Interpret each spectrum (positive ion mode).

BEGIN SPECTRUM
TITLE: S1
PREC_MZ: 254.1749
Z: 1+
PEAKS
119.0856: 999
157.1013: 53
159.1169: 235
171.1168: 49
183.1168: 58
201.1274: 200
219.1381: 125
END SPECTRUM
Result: Likely formula C14H20O3 ([M+NH4]+, ion C14H24NO3+). Estimated probability 0.96. Retention time: 3.0 min.
Peak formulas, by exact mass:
  119.0856: C9H11+ loss of C5H13NO3
  157.1013: C12H13+ loss of C2H11NO3
  159.1169: C12H15+ loss of C2H9NO3
  171.1168: C13H15+ loss of CH9NO3
  183.1168: C14H15+ loss of H9NO3
  201.1274: C14H17O+ loss of 2 H2O + NH3
  219.1381: C14H19O2+ loss of H2O + NH3

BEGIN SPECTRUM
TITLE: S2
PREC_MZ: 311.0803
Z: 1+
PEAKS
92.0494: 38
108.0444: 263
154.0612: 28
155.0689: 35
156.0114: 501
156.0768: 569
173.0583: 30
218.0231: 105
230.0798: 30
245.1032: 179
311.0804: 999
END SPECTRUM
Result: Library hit: Sulfadimethoxine; C12H14N4O4S; [M+H]+; c1cc(S(=O)(=O)Nc2cc(OC)nc(OC)n2)ccc1N. Belongs to Benzenoids / Benzene and substituted derivatives. Retention time: 2.9 min.
Peak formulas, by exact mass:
  92.0494: C6H6N+ (piece *c1ccc(N)cc1)
  108.0444: C6H6NO+
  154.0612: C6H8N3O2+ (piece *Nc1cc(OC)nc(OC)n1)
  156.0114: C6H6NO2S+ (piece *S(=O)(=O)c1ccc(N)cc1)
  156.0768: C6H10N3O2+ (piece *Nc1cc(OC)nc(OC)n1)
  218.0231: C6H8N3O4S+ (piece *S(=O)(=O)Nc1cc(OC)nc(OC)n1)
  245.1032: C12H13N4O2+ loss of H2O2S
  311.0804: precursor

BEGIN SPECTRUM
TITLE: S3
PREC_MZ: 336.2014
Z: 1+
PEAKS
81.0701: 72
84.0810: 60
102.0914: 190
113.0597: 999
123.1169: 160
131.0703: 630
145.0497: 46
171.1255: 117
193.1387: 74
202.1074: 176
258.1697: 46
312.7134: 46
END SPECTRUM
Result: Ion formula probably C15H30NO7+. This ion alone may not settle the call. Estimated probability 0.68. Retention time: 3.2 min.
Peak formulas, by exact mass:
  81.0701: C6H9+
  113.0597: C6H9O2+
  123.1169: C9H15+
  131.0703: C6H11O3+
  145.0497: C6H9O4+ loss of C9H21NO3
  202.1074: C9H16NO4+ loss of C6H14O3
  258.1697: C13H24NO4+ loss of C2H6O3

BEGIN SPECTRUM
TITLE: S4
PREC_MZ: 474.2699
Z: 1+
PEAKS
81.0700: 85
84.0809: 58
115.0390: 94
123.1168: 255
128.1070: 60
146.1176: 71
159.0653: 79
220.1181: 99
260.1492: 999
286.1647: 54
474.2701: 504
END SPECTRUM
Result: Likely formula C23H39NO9 ([M+H]+, ion C23H40NO9+). Likely class: Carboxylic acids and derivatives. Estimated probability 0.94. Retention time: 2.7 min.
Peak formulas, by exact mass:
  81.0700: C6H9+
  84.0809: C5H10N+
  115.0390: C5H7O3+
  123.1168: C9H15+
  128.1070: C7H14NO+
  146.1176: C7H16NO2+
  159.0653: C7H11O4+
  220.1181: C9H18NO5+
  260.1492: C12H22NO5+
  286.1647: C14H24NO5+ loss of C9H16O4
  474.2701: precursor
Ranked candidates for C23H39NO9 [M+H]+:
  22% COC(=O)CCC(=O)OCCOCCN1C(C)(C)CC(OC(=O)CCC(=O)OC)CC1(C)C (in silico)
  78% none of these

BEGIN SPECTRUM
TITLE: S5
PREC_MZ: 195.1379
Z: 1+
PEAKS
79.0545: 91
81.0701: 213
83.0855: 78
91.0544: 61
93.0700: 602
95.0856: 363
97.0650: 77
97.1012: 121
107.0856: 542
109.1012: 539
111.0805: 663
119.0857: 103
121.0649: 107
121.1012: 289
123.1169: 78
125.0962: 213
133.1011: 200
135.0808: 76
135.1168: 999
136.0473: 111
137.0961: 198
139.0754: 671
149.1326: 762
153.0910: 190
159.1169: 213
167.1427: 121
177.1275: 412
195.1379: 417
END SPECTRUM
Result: The ion is C12H19O2+. Estimated probability 1.00. Retention time: 2.8 min.
Peak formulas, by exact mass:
  79.0545: C6H7+ loss of C6H12O2
  81.0701: C6H9+ loss of C6H10O2
  83.0855: C6H11+ loss of C6H8O2
  91.0544: C7H7+ loss of C5H12O2
  93.0700: C7H9+ loss of C5H10O2
  95.0856: C7H11+ loss of C5H8O2
  97.0650: C6H9O+ loss of C6H10O
  97.1012: C7H13+ loss of C5H6O2
  107.0856: C8H11+ loss of C4H8O2
  109.1012: C8H13+ loss of C4H6O2
  111.0805: C7H11O+ loss of C5H8O
  119.0857: C9H11+ loss of C3H8O2
  121.0649: C8H9O+ loss of C4H10O
  121.1012: C9H13+ loss of C3H6O2
  123.1169: C9H15+ loss of C3H4O2
  125.0962: C8H13O+ loss of C4H6O
  133.1011: C10H13+ loss of C2H6O2
  135.0808: C9H11O+ loss of C3H8O
  135.1168: C10H15+ loss of C2H4O2
  137.0961: C9H13O+ loss of C3H6O
  139.0754: C8H11O2+ loss of C4H8
  149.1326: C11H17+ loss of CH2O2
  153.0910: C9H13O2+ loss of C3H6
  159.1169: C12H15+ loss of 2 H2O
  167.1427: C11H19O+ loss of CO
  177.1275: C12H17O+ loss of H2O
  195.1379: precursor

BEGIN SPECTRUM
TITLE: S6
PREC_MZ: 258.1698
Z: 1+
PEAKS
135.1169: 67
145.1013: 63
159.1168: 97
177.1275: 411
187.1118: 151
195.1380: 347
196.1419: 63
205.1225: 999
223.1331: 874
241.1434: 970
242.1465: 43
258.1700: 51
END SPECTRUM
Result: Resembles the [M+NH4]+ spectrum of Isolactarorufin (CC1(C)CC2C(C1)C(C)(O)C13CC1(COC3=O)C2O, m/z 284.1856); the precursor differs by -C2H2. That gives C13H20O4 ([M+NH4]+). The formula is firmer than the structure. Retention time: 2.8 min.
Peak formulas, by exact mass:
  135.1169: C10H15+ loss of C3H9NO4
  145.1013: C11H13+ loss of C2H11NO4
  159.1168: C12H15+ loss of CH9NO4
  177.1275: C12H17O+ loss of CH7NO3
  187.1118: C13H15O+ loss of H9NO3
  195.1380: C12H19O2+ loss of CH5NO2
  205.1225: C13H17O2+ loss of 2 H2O + NH3
  223.1331: C13H19O3+ loss of H2O + NH3
  241.1434: C13H21O4+ loss of NH3
  258.1700: precursor

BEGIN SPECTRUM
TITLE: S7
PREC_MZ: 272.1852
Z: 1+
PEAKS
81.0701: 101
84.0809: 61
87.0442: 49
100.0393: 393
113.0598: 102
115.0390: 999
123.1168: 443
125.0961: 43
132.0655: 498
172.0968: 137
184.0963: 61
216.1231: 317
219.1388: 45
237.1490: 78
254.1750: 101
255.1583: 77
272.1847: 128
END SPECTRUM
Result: Likely formula C14H25NO4 ([M+H]+, ion C14H26NO4+). Likely class: Fatty Acyls. Estimated probability 0.99. Retention time: 3.0 min.
Peak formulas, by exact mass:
  81.0701: C6H9+ loss of C8H17NO4
  84.0809: C5H10N+ loss of C9H16O4
  87.0442: C4H7O2+ loss of C10H19NO2
  100.0393: C4H6NO2+ loss of C10H20O2
  113.0598: C6H9O2+ loss of C8H17NO2
  115.0390: C5H7O3+ loss of C9H19NO
  123.1168: C9H15+ loss of C5H11NO4
  125.0961: C8H13O+ loss of C6H13NO3
  132.0655: C5H10NO3+ loss of C9H16O
  172.0968: C8H14NO3+ loss of C6H12O
  184.0963: C9H14NO3+ loss of C5H12O
  216.1231: C10H18NO4+ loss of C4H8
  219.1388: C14H19O2+ loss of 2 H2O + NH3
  237.1490: C14H21O3+ loss of H2O + NH3
  254.1750: C14H24NO3+ loss of H2O
  255.1583: C14H23O4+ loss of NH3
  272.1847: precursor
Ranked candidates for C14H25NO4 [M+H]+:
  18% COC(=O)CCC(=O)N1C(C)(C)CC(O)CC1(C)C (in silico)
  3% COC(=O)CCC(=O)OC1CC(C)(C)NC(C)(C)C1
  79% none of these

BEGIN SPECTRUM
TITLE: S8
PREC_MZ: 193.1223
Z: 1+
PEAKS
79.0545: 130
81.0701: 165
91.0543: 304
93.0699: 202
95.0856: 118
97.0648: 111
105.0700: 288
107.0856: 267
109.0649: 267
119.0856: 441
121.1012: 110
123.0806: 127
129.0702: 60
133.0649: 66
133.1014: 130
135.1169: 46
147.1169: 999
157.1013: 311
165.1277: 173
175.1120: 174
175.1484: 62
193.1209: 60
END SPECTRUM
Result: The ion is C12H17O2+. Estimated probability 1.00. Retention time: 3.1 min.
Peak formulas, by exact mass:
  79.0545: C6H7+ loss of C6H10O2
  81.0701: C6H9+ loss of C6H8O2
  91.0543: C7H7+ loss of C5H10O2
  93.0699: C7H9+ loss of C5H8O2
  95.0856: C7H11+ loss of C5H6O2
  97.0648: C6H9O+ loss of C6H8O
  105.0700: C8H9+ loss of C4H8O2
  107.0856: C8H11+ loss of C4H6O2
  109.0649: C7H9O+ loss of C5H8O
  119.0856: C9H11+ loss of C3H6O2
  121.1012: C9H13+ loss of C3H4O2
  123.0806: C8H11O+ loss of C4H6O
  129.0702: C10H9+ loss of C2H8O2
  133.0649: C9H9O+ loss of C3H8O
  133.1014: C10H13+ loss of C2H4O2
  135.1169: C10H15+ loss of C2H2O2
  147.1169: C11H15+ loss of CH2O2
  157.1013: C12H13+ loss of 2 H2O
  165.1277: C11H17O+ loss of CO
  175.1120: C12H15O+ loss of H2O
  193.1209: precursor

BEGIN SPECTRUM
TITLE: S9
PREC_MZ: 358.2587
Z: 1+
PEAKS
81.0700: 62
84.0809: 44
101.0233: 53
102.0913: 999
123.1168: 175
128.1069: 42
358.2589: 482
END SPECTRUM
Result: Ion formula probably C19H36NO5+. Estimated probability 0.61. Retention time: 2.8 min.
Peak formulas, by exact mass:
  81.0700: C6H9+
  84.0809: C5H10N+
  101.0233: C4H5O3+
  102.0913: C5H12NO+
  123.1168: C9H15+
  128.1069: C7H14NO+
  358.2589: precursor
Ranked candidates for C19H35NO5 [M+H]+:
  12% CCCCOC(=O)CCC(=O)OC1CC(C)(C)N(CCO)C(C)(C)C1 (in silico)
  88% none of these

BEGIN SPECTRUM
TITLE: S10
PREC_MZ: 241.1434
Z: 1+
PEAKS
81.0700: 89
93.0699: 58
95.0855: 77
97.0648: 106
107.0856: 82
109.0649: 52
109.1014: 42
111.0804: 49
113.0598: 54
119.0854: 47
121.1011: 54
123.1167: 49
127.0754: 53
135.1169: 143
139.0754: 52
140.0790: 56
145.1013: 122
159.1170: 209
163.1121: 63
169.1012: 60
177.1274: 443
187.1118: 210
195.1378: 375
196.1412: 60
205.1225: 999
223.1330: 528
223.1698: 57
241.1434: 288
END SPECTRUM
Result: The ion is C13H21O4+. Estimated probability 1.00. Possibly an in-source product of S6. Retention time: 2.8 min.
Peak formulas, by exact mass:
  81.0700: C6H9+ loss of C7H12O4
  93.0699: C7H9+ loss of C6H12O4
  95.0855: C7H11+ loss of C6H10O4
  97.0648: C6H9O+ loss of C7H12O3
  107.0856: C8H11+ loss of C5H10O4
  109.0649: C7H9O+ loss of C6H12O3
  109.1014: C8H13+ loss of C5H8O4
  111.0804: C7H11O+ loss of C6H10O3
  113.0598: C6H9O2+ loss of C7H12O2
  119.0854: C9H11+ loss of C4H10O4
  121.1011: C9H13+ loss of C4H8O4
  123.1167: C9H15+ loss of C4H6O4
  127.0754: C7H11O2+ loss of C6H10O2
  135.1169: C10H15+ loss of C3H6O4
  139.0754: C8H11O2+ loss of C5H10O2
  145.1013: C11H13+ loss of C2H8O4
  159.1170: C12H15+ loss of CH6O4
  163.1121: C11H15O+ loss of C2H6O3
  169.1012: C13H13+ loss of H8O4
  177.1274: C12H17O+ loss of CH2O2 + H2O
  187.1118: C13H15O+ loss of 3 H2O
  195.1378: C12H19O2+ loss of CH2O2
  205.1225: C13H17O2+ loss of 2 H2O
  223.1330: C13H19O3+ loss of H2O
  241.1434: precursor

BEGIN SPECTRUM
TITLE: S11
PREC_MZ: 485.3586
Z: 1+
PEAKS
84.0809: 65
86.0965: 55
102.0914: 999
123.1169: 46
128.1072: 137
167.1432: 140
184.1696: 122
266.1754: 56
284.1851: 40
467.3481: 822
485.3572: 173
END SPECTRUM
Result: Likely formula C26H48N2O6 ([M+H]+, ion C26H49N2O6+). Estimated probability 0.93. Retention time: 2.7 min.
Peak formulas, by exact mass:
  84.0809: C5H10N+
  86.0965: C5H12N+
  102.0914: C5H12NO+
  123.1169: C9H15+
  128.1072: C7H14NO+
  167.1432: C11H19O+
  184.1696: C11H22NO+
  266.1754: C15H24NO3+
  284.1851: C15H26NO4+
  467.3481: C26H47N2O5+ loss of H2O
  485.3572: precursor
Ranked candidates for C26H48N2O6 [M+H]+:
  21% CC1(C)CC(OC(=O)CCC(=O)OC2CC(C)(C)N(CCO)C(C)(C)C2)CC(C)(C)N1CCO
  6% CC(O)N1C(C)(C)CC(OC(=O)CCC(=O)OC2CC(C)(C)N(C(C)O)C(C)(C)C2)CC1(C)C
  73% none of these

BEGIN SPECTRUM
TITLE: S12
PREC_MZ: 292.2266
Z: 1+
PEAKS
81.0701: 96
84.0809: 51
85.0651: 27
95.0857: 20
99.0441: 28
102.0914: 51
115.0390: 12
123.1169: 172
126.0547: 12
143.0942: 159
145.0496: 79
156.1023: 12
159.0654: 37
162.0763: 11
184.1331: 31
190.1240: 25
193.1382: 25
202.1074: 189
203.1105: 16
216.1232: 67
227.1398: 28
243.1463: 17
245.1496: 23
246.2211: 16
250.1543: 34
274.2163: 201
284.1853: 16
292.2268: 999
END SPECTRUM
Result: The ion is C18H30NO2+. Estimated probability 0.97. Retention time: 3.1 min.
Peak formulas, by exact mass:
  81.0701: C6H9+
  84.0809: C5H10N+
  85.0651: C5H9O+
  95.0857: C7H11+ loss of C11H19NO2
  99.0441: C5H7O2+ loss of C13H23N
  102.0914: C5H12NO+ loss of C13H18O
  123.1169: C9H15+ loss of C9H15NO2
  126.0547: C6H8NO2+ loss of C12H22
  156.1023: C8H14NO2+ loss of C10H16
  184.1331: C10H18NO2+ loss of C8H12
  246.2211: C17H28N+ loss of CH2O2
  274.2163: C18H28NO+ loss of H2O
  292.2268: precursor

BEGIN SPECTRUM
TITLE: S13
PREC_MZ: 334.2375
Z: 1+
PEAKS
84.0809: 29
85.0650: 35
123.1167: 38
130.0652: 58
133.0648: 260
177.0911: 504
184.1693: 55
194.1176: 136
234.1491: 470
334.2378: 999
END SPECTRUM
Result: Likely formula C20H31NO3 ([M+H]+, ion C20H32NO3+). Likely class: Benzene and substituted derivatives. Estimated probability 0.88. Retention time: 2.9 min.
Peak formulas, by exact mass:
  84.0809: C5H10N+
  85.0650: C5H9O+
  123.1167: C9H15+
  130.0652: C9H8N+
  133.0648: C9H9O+
  177.0911: C11H13O2+ loss of C9H19NO
  184.1693: C11H22NO+ loss of C9H10O2
  194.1176: C11H16NO2+ loss of C9H16O
  234.1491: C14H20NO2+ loss of C6H12O
  334.2378: precursor

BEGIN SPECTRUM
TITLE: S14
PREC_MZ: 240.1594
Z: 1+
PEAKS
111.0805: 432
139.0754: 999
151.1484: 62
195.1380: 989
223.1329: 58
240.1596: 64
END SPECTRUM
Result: The ion is C13H22NO3+. Estimated probability 0.99. Retention time: 2.8 min.
Peak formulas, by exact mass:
  111.0805: C7H11O+ loss of C6H11NO2
  139.0754: C8H11O2+ loss of C5H11NO
  151.1484: C11H19+ loss of C2H3NO3
  195.1380: C12H19O2+ loss of CH3NO
  223.1329: C13H19O3+ loss of NH3
  240.1596: precursor

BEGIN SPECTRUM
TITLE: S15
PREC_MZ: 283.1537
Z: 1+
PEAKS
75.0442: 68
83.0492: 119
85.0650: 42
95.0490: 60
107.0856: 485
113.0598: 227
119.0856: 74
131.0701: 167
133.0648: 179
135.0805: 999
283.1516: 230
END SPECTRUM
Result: Ion formula probably C15H23O5+. Estimated probability 0.75. Retention time: 3.0 min.
Peak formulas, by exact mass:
  75.0442: C3H7O2+
  83.0492: C5H7O+
  85.0650: C5H9O+ loss of C10H14O4
  95.0490: C6H7O+ loss of C9H16O4
  107.0856: C8H11+ loss of C7H12O5
  113.0598: C6H9O2+ loss of C9H14O3
  119.0856: C9H11+ loss of C6H12O5
  131.0701: C6H11O3+ loss of C9H12O2
  133.0648: C9H9O+ loss of C6H14O4
  135.0805: C9H11O+ loss of C6H12O4
  283.1516: precursor

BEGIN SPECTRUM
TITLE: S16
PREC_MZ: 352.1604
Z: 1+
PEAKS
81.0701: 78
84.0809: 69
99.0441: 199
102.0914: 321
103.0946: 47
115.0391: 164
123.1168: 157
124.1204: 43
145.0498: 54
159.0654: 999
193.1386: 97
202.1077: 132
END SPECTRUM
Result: The ion is C14H26NO9+. Likely class: Carboxylic acids and derivatives. Estimated probability 0.99. Retention time: 2.9 min.
Peak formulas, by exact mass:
  81.0701: C6H9+
  99.0441: C5H7O2+
  115.0391: C5H7O3+
  123.1168: C9H15+
  145.0498: C6H9O4+
  159.0654: C7H11O4+ loss of C7H15NO5
  202.1077: C9H16NO4+ loss of C5H10O5

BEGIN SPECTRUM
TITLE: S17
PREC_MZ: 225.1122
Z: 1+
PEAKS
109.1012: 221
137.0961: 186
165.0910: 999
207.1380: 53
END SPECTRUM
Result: The ion is C12H17O4+. Estimated probability 1.00. Retention time: 3.2 min.
Peak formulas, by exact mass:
  109.1012: C8H13+ loss of C4H4O4
  137.0961: C9H13O+ loss of C3H4O3
  165.0910: C10H13O2+ loss of C2H4O2

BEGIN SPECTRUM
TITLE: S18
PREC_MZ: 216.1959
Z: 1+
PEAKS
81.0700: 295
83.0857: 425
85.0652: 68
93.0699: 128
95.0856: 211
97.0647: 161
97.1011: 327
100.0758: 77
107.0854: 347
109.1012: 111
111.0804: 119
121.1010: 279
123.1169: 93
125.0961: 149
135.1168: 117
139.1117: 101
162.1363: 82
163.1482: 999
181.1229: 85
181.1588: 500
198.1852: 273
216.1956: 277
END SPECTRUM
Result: The ion is C12H26NO2+. Estimated probability 1.00. Retention time: 3.2 min.
Peak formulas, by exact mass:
  81.0700: C6H9+ loss of C6H17NO2
  83.0857: C6H11+ loss of C6H15NO2
  85.0652: C5H9O+ loss of C7H17NO
  93.0699: C7H9+ loss of C5H17NO2
  95.0856: C7H11+ loss of C5H15NO2
  97.0647: C6H9O+ loss of C6H17NO
  97.1011: C7H13+ loss of C5H13NO2
  100.0758: C5H10NO+ loss of C7H16O
  107.0854: C8H11+ loss of C4H15NO2
  109.1012: C8H13+ loss of C4H13NO2
  111.0804: C7H11O+ loss of C5H15NO
  121.1010: C9H13+ loss of C3H13NO2
  123.1169: C9H15+ loss of C3H11NO2
  135.1168: C10H15+ loss of C2H11NO2
  139.1117: C9H15O+ loss of C3H11NO
  163.1482: C12H19+ loss of 2 H2O + NH3
  181.1588: C12H21O+ loss of H2O + NH3
  198.1852: C12H24NO+ loss of H2O
  216.1956: precursor

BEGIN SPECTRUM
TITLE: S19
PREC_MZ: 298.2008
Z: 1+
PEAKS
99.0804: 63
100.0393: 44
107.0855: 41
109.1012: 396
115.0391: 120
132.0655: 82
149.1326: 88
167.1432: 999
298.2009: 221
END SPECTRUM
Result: Ion formula probably C16H28NO4+. Estimated probability 0.85. Retention time: 3.2 min.
Peak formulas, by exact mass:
  99.0804: C6H11O+ loss of C10H17NO3
  100.0393: C4H6NO2+ loss of C12H22O2
  107.0855: C8H11+ loss of C8H17NO4
  109.1012: C8H13+ loss of C8H15NO4
  115.0391: C5H7O3+ loss of C11H21NO
  132.0655: C5H10NO3+ loss of C11H18O
  149.1326: C11H17+ loss of C5H11NO4
  167.1432: C11H19O+ loss of C5H9NO3
  298.2009: precursor

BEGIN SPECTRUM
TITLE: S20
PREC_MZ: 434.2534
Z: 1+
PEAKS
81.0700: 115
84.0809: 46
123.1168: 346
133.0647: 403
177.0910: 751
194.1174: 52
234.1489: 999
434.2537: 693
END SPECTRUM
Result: Ion formula probably C24H36NO6+. This ion alone may not settle the call. Estimated probability 0.65. Retention time: 3.2 min.
Peak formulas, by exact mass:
  81.0700: C6H9+
  84.0809: C5H10N+
  123.1168: C9H15+
  133.0647: C9H9O+
  177.0910: C11H13O2+
  194.1174: C11H16NO2+
  234.1489: C14H20NO2+
  434.2537: precursor

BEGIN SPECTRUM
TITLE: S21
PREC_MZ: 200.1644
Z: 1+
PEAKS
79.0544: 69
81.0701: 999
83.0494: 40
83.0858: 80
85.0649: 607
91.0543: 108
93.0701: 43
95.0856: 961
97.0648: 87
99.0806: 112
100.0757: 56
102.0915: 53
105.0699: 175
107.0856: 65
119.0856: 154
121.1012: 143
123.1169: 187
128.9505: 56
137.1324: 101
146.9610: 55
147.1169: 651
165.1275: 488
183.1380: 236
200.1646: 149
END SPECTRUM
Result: The ion is C11H22NO2+. Estimated probability 0.96. Retention time: 3.0 min.
Peak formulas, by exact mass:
  79.0544: C6H7+ loss of C5H15NO2
  81.0701: C6H9+ loss of C5H13NO2
  83.0494: C5H7O+ loss of C6H15NO
  83.0858: C6H11+ loss of C5H11NO2
  85.0649: C5H9O+ loss of C6H13NO
  91.0543: C7H7+ loss of C4H15NO2
  93.0701: C7H9+ loss of C4H13NO2
  95.0856: C7H11+ loss of C4H11NO2
  97.0648: C6H9O+ loss of C5H13NO
  99.0806: C6H11O+ loss of C5H11NO
  100.0757: C5H10NO+ loss of C6H12O
  102.0915: C5H12NO+ loss of C6H10O
  105.0699: C8H9+ loss of C3H13NO2
  107.0856: C8H11+ loss of C3H11NO2
  119.0856: C9H11+ loss of C2H11NO2
  121.1012: C9H13+ loss of C2H9NO2
  123.1169: C9H15+ loss of C2H7NO2
  137.1324: C10H17+ loss of CH5NO2
  147.1169: C11H15+ loss of 2 H2O + NH3
  165.1275: C11H17O+ loss of H2O + NH3
  183.1380: C11H19O2+ loss of NH3
  200.1646: precursor

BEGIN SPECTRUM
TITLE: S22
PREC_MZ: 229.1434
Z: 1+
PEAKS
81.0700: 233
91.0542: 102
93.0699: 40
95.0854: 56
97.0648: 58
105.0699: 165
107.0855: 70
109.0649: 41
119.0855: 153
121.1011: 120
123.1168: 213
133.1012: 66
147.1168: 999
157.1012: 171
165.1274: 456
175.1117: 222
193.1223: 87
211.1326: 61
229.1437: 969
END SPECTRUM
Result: Tentative: FA 12:2;O2 (C12H20O4, [M+H]+). The places of the oxygens and of any double bond are not determined. Compound class: fatty acid. Retention time: 3.2 min.
Peak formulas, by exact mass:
  81.0700: C6H9+ loss of C6H12O4
  91.0542: C7H7+ loss of C5H14O4
  93.0699: C7H9+ loss of C5H12O4
  95.0854: C7H11+ loss of C5H10O4
  97.0648: C6H9O+ loss of C6H12O3
  105.0699: C8H9+ loss of C4H12O4
  107.0855: C8H11+ loss of C4H10O4
  109.0649: C7H9O+ loss of C5H12O3
  119.0855: C9H11+ loss of C3H10O4
  121.1011: C9H13+ loss of C3H8O4
  123.1168: C9H15+ loss of C3H6O4
  133.1012: C10H13+ loss of C2H8O4
  147.1168: C11H15+ loss of CH6O4
  157.1012: C12H13+ loss of H8O4
  165.1274: C11H17O+ loss of CH2O2 + H2O
  175.1117: C12H15O+ loss of 3 H2O
  193.1223: C12H17O2+ loss of 2 H2O
  229.1437: precursor

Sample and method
Organism or sample type: Homo sapiens
Mass spectrometer: Q Exactive
Extract: methanol-water (1:1)
Material: tooth powder
Method: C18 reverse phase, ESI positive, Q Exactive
Clinical group: no disease reported
Data set: phase2 1000 teeth
Accession: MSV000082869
